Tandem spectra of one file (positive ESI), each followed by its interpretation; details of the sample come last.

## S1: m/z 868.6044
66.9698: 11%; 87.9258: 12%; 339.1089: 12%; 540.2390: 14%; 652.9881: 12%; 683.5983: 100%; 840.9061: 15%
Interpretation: Lipid: PS 42:4 (C48H86NO10P, [M+H]+).
Peaks:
- 683.5983 C45H79O4+

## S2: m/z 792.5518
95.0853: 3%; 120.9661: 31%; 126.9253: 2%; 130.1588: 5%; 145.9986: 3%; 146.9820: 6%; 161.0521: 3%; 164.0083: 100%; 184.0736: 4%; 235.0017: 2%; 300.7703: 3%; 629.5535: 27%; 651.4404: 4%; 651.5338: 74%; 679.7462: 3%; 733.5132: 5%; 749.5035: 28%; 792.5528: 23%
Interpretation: Likely formula C43H80NO8P ([M+Na]+, ion C43H80NNaO8P+). Estimated probability 0.95.
Peaks:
- 130.1588 C8H20N+
- 146.9820 C2H5NaO4P+
- 164.0083 C2H8NNaO4P+
- 629.5535 C41H73O4+
- 733.5132 C41H75NaO7P+ (C2H5NO lost)
- 792.5528 C43H80NNaO8P+ (precursor)

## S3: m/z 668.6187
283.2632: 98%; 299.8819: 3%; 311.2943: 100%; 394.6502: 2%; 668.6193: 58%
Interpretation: Composition C41H82NO5+; not identified further. Estimated probability 0.95.
Peaks:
- 283.2632 C18H35O2+
- 311.2943 C20H39O2+
- 668.6193 C41H82NO5+ (precursor)

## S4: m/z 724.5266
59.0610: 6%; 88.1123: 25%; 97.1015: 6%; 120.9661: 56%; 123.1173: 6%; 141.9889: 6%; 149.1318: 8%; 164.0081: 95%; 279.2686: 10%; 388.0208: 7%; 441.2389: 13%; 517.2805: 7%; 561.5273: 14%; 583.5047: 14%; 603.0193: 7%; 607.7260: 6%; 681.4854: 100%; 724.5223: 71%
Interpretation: Lipid PE O-34:2 (C39H76NO7P, [M+Na]+); chains and positions are not fixed. This ion alone may not settle the call. Estimated probability 0.92.
Peaks:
- 88.1123 C5H14N+
- 97.1015 C7H13+
- 123.1173 C9H15+
- 149.1318 C11H17+
- 164.0081 C2H8NNaO4P+
- 279.2686 C19H35O+
- 441.2389 C21H39NaO6P+
- 583.5047 C37H68NaO3+
- 681.4854 C37H71NaO7P+ (C2H5N lost)
- 724.5223 C39H76NNaO7P+ (precursor)

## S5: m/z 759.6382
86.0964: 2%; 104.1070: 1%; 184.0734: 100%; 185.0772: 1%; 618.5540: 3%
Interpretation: [M+H]+ of SM 38:1;O2, C43H87N2O6P (rule-based lipid annotation).
Peaks:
- 184.0734 C5H15NO4P+

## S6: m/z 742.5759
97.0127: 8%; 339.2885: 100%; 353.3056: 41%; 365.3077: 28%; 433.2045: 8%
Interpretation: Composition C42H81NO7P+; not identified further. Estimated probability 0.98.
Peaks:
- 339.2885 C21H39O3+
- 353.3056 C22H41O3+
- 365.3077 C26H39N+•

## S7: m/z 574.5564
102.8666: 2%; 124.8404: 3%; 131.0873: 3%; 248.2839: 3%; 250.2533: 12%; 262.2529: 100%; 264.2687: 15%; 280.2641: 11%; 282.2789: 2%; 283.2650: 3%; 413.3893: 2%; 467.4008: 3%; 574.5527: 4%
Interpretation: Likely formula C38H73NO3 ([M+H-H2O]+, ion C38H72NO2+). Estimated probability 0.97.
Peaks:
- 250.2533 C17H32N+
- 262.2529 C18H32N+
- 264.2687 C18H34N+
- 280.2641 C18H34NO+
- 574.5527 C38H72NO2+ (precursor)

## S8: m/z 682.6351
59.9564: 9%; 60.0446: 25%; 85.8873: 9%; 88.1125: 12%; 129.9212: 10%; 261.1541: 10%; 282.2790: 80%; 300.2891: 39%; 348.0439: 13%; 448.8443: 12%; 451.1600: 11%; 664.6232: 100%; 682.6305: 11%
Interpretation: Composition C42H84NO5+; not identified further. Estimated probability 1.00.
Peaks:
- 60.0446 C2H6NO+
- 88.1125 C5H14N+
- 282.2790 C18H36NO+
- 300.2891 C18H38NO2+
- 664.6232 C42H82NO4+ (H2O lost)
- 682.6305 C42H84NO5+ (precursor)

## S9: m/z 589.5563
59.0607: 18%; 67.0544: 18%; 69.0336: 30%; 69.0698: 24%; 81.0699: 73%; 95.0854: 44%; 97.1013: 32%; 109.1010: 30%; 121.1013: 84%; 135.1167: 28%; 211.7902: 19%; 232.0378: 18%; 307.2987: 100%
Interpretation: Tentative composition C39H73O3+. Estimated probability 0.89.
Peaks:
- 67.0544 C5H7+
- 69.0336 C4H5O+
- 69.0698 C5H9+
- 81.0699 C6H9+
- 95.0854 C7H11+
- 97.1013 C7H13+
- 109.1010 C8H13+
- 121.1013 C9H13+
- 135.1167 C10H15+
- 307.2987 C21H39O+

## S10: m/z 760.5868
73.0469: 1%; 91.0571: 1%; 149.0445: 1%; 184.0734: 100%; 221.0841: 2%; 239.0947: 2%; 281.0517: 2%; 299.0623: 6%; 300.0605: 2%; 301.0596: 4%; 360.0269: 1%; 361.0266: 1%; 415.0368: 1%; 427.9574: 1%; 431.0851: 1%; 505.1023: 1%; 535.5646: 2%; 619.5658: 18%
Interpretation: Composition C42H83NO8P+; not identified further. Class: Glycerophospholipids. Estimated probability 0.99.
Peaks:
- 184.0734 C5H15NO4P+
- 619.5658 C40H75O4+

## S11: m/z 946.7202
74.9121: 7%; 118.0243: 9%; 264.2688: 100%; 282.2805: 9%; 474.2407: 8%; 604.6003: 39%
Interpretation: Lipid Hex2Cer 40:1;O2 (C52H99NO13, [M+H]+); chains and positions are not fixed. Estimated probability 0.95.
Peaks:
- 264.2688 C18H34N+
- 282.2805 C18H36NO+
- 604.6003 C40H78NO2+

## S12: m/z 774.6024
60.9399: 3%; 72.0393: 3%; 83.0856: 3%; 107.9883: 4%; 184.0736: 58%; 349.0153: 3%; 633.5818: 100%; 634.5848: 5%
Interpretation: Composition C43H85NO8P+; not identified further. Estimated probability 0.99.
Peaks:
- 184.0736 C5H15NO4P+
- 633.5818 C41H77O4+

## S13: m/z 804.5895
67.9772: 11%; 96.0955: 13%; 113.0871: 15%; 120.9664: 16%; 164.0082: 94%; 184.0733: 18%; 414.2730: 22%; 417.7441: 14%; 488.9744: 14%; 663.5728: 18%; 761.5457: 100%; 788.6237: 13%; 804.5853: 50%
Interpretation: Composition C45H84NNaO7P+; not identified further. This ion alone may not settle the call. Estimated probability 0.98.
Peaks:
- 164.0082 C2H8NNaO4P+
- 414.2730 C20H42NNaO4P+
- 663.5728 C41H78NO3P+•
- 761.5457 C43H79NaO7P+ (C2H5N lost)
- 804.5853 C45H84NNaO7P+ (precursor)

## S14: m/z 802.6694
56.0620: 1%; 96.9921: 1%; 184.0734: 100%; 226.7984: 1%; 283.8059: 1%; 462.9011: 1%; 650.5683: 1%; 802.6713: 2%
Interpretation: ether phosphatidylcholine; PC O-38:1; C46H92NO7P; [M+H]+.
Peaks:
- 184.0734 C5H15NO4P+
- 802.6713 C46H93NO7P+ (precursor)

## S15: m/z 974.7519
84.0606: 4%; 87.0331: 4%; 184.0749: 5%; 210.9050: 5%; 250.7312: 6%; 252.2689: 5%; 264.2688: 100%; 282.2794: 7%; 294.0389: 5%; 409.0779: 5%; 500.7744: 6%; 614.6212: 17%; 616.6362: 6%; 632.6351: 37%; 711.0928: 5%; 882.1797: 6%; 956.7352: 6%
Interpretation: Tentative: Hex2Cer 18:1;O2/24:0 (C54H103NO13, [M+H]+).
Peaks:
- 252.2689 C17H34N+
- 264.2688 C18H34N+
- 282.2794 C18H36NO+
- 614.6212 C42H80NO+
- 632.6351 C42H82NO2+

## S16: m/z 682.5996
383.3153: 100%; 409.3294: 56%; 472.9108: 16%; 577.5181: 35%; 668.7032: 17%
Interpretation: Likely formula C41H76O6 ([M+NH4]+, ion C41H80NO6+). Estimated probability 0.96.
Peaks:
- 383.3153 C23H43O4+
- 577.5181 C37H69O4+

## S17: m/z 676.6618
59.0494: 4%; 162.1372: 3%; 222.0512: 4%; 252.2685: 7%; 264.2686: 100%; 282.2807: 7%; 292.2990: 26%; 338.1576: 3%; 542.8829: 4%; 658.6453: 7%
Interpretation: Head-group and chain ions give ceramide: Cer 18:1;O2/26:1, C44H85NO3, [M+H]+.
Peaks:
- 252.2685 C17H34N+
- 264.2686 C18H34N+
- 292.2990 C20H38N+

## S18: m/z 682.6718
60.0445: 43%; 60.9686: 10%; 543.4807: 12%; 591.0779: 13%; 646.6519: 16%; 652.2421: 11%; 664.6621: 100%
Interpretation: Likely formula C43H87NO4 ([M+H]+, ion C43H88NO4+). Estimated probability 0.93.
Peaks:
- 60.0445 C2H6NO+
- 646.6519 C43H84NO2+ (2 H2O lost)
- 664.6621 C43H86NO3+ (H2O lost)

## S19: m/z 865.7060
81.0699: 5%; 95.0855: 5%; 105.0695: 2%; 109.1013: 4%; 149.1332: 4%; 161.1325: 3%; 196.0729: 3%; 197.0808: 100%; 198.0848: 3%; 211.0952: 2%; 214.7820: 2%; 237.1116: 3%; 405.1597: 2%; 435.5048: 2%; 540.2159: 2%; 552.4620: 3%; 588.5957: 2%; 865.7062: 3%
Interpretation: Composition C59H93O4+; not identified further. This ion alone may not settle the call. Estimated probability 0.91.
Peaks:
- 81.0699 C6H9+
- 95.0855 C7H11+
- 197.0808 C10H13O4+
- 865.7062 C59H93O4+ (precursor)

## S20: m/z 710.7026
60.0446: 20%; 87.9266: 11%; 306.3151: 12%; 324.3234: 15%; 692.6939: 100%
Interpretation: Likely formula C45H91NO4 ([M+H]+, ion C45H92NO4+). Estimated probability 0.98.
Peaks:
- 60.0446 C2H6NO+
- 306.3151 C21H40N+
- 692.6939 C45H90NO3+ (H2O lost)

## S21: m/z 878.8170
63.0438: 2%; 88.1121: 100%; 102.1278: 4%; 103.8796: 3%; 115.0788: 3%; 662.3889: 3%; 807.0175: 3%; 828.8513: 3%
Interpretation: Composition C55H108NO6+; not identified further. Estimated probability 0.93.

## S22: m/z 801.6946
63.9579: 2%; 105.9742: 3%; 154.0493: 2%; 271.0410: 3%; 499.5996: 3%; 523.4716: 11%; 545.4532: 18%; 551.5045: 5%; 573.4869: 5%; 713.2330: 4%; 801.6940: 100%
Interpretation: Likely formula C49H94O6 ([M+Na]+, ion C49H94NaO6+). Class: Glycerolipids. Estimated probability 0.90.
Peaks:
- 545.4532 C33H62NaO4+
- 551.5045 C35H67O4+
- 573.4869 C35H66NaO4+
- 801.6940 C49H94NaO6+ (precursor)

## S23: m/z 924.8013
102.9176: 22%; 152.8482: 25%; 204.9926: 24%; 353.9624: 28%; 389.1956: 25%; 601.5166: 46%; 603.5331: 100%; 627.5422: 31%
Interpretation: Composition C59H106NO6+; not identified further. Estimated probability 0.99.
Peaks:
- 389.1956 C22H29O6+
- 601.5166 C39H69O4+
- 603.5331 C39H71O4+

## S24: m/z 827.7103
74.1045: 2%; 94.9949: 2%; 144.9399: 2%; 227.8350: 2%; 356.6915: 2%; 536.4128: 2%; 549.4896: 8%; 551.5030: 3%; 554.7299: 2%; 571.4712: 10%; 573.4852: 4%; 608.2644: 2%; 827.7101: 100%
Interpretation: Tentative composition C51H96NaO6+.
Peaks:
- 549.4896 C35H65O4+
- 571.4712 C35H64NaO4+
- 573.4852 C35H66NaO4+
- 827.7101 C51H96NaO6+ (precursor)

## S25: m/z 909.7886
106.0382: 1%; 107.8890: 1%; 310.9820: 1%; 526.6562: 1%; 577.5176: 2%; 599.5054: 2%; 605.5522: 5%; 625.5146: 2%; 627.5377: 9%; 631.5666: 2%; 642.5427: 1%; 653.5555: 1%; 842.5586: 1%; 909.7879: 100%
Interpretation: Tentative composition C57H106NaO6+.
Peaks:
- 599.5054 C39H67O4+
- 605.5522 C39H73O4+
- 625.5146 C39H70NaO4+
- 627.5377 C41H71O4+
- 909.7879 C57H106NaO6+ (precursor)

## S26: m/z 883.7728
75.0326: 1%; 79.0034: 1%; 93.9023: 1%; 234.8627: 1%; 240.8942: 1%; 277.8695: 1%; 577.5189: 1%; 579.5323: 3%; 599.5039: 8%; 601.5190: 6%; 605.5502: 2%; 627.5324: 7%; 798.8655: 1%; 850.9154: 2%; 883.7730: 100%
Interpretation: Likely formula C55H104O6 ([M+Na]+, ion C55H104NaO6+). Estimated probability 0.95.
Peaks:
- 79.0034 CH3O4+
- 579.5323 C35H72NaO4+
- 599.5039 C37H68NaO4+
- 627.5324 C39H72NaO4+
- 883.7730 C55H104NaO6+ (precursor)

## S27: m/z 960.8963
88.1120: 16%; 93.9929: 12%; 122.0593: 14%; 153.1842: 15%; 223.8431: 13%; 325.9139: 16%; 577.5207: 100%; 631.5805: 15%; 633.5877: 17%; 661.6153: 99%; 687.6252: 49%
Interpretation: Composition C61H118NO6+; not identified further. Estimated probability 1.00.
Peaks:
- 577.5207 C37H69O4+
- 661.6153 C43H81O4+

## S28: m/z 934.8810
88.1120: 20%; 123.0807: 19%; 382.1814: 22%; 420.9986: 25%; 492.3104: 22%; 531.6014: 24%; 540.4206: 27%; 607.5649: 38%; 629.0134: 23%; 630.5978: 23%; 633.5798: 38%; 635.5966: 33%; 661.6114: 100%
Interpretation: Composition C59H116NO6+; not identified further. Class: Glycerolipids. Estimated probability 1.00.
Peaks:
- 123.0807 C8H11O+
- 607.5649 C39H75O4+
- 633.5798 C41H77O4+
- 635.5966 C41H79O4+
- 661.6114 C43H81O4+

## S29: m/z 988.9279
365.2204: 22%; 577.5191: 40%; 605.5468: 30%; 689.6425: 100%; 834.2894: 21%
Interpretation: Likely formula C63H118O6 ([M+NH4]+, ion C63H122NO6+). Estimated probability 0.96.
Peaks:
- 577.5191 C37H69O4+
- 689.6425 C45H85O4+

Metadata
Species: Homo sapiens
MS platform: Thermo Q Exactive Orbitrap
Preparation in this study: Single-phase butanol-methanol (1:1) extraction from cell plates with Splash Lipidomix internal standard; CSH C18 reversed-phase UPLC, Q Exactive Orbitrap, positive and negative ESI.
Material: LNCaP AI cells
Method: positive polarity, reversed-phase C18
Extract: butanol-methanol (1:1)
Strain: LNCaP AI
Sample: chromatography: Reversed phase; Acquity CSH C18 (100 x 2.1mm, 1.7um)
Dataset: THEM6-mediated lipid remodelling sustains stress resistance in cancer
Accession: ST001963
